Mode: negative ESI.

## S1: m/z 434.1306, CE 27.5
    61.9883 Th, 100
    209.0820 Th, 6 C11H13O4-
Best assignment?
Ion formula probably C17H24NO12-.

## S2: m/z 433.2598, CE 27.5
    85.0660 Th, 27 C5H9O-
    111.0454 Th, 8 C6H7O2-
    137.0974 Th, 5 C9H13O-
    167.1080 Th, 6 C10H15O2-
    207.1392 Th, 12 C13H19O2-
    304.1559 Th, 6
    363.2178 Th, 5 C21H31O5-
    373.2381 Th, 5 C23H33O4-
    390.1924 Th, 5
    433.2600 Th, 100 precursor
What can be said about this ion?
Composition C25H37O6-; not identified further.

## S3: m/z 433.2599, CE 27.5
    78.9591 Th, 6
    151.0403 Th, 9 C8H7O3-
    152.9962 Th, 8
    207.0665 Th, 100 C11H11O4-
    208.0710 Th, 8
    305.1399 Th, 10 C17H21O5-
    364.1882 Th, 5
    433.2601 Th, 97 precursor
Which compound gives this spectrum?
Likely formula C25H38O6 ([M-H]-, ion C25H37O6-). Likely class: Prenol lipids.

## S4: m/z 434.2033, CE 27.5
    59.0138 Th, 20 C2H3O2-
    61.9883 Th, 100
Which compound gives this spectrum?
The ion is best explained as C19H32NO10-.

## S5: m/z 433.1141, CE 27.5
    61.9877 Th, 40
    88.9882 Th, 14 C2HO4-
    119.0505 Th, 36 C8H7O-
    125.0246 Th, 15 C6H5O3-
    151.0040 Th, 12
    193.0143 Th, 27 C9H5O5-
    313.0717 Th, 100 C17H13O6-
    314.0749 Th, 11
    343.0824 Th, 27 C18H15O7-
    433.1150 Th, 22 precursor
What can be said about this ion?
Composition C21H21O10-; not identified further. Likely class: Flavonoids.

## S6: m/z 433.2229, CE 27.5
    55.0188 Th, 27 C3H3O-
    59.0138 Th, 23 C2H3O2-
    83.0139 Th, 52 C4H3O2-
    85.0296 Th, 18 C4H5O2-
    125.0247 Th, 26 C6H5O3-
    154.0273 Th, 48 C7H6O4-•
    223.0977 Th, 100 C12H15O4-
    289.2173 Th, 20 C19H29O2-
    293.1395 Th, 41 C16H21O5-
    309.1345 Th, 27 C16H21O6-
What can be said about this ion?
Likely formula C24H34O7 ([M-H]-, ion C24H33O7-).
Possible structures for C24H34O7 [M-H]- (probability): Penicyrone B, COc1c(C)c(C(C)(O)C=C(C)C(O)C(C)=CC2(C)OC(C)C3(C)OC23)oc(=O)c1C, p=0.07 | Methyl norpenicyrone, COc1cc(=O)oc(C(C)(O)C=C(C)C(OC)C(C)=CC2(C)OC(C)C3(C)OC23)c1C, p=0.05 | COc1ccc(C2C(C(=O)OCC(C)C)C(=O)CC(C)(O)C2C(=O)OCC(C)C)cc1, p=0.03 | other, p=0.85

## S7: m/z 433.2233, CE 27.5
    83.0139 Th, 90 C4H3O2-
    85.0296 Th, 34 C4H5O2-
    193.0508 Th, 14 C10H9O4-
    194.0584 Th, 13 C10H10O4-•
    207.0665 Th, 100 C11H11O4-
    221.0818 Th, 26 C12H13O4-
    293.1397 Th, 17 C16H21O5-
    305.1392 Th, 21 C17H21O5-
    307.1553 Th, 15 C17H23O5-
    347.1501 Th, 58 C19H23O6-
What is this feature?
Likely formula C24H34O7 ([M-H]-, ion C24H33O7-).

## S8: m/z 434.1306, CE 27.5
    61.9883 Th, 100
    165.0923 Th, 9 C10H13O2-
    209.0820 Th, 34 C11H13O4-
    233.0819 Th, 9 C13H13O4-
    371.1348 Th, 21
Best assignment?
Ion formula probably C17H24NO12-.

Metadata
Source given for the study: Hypericum longistylum
Instrument: Q Exactive
Project: Reference metabolome of Hypericum longistylum, several tissues, redundant spectra removed
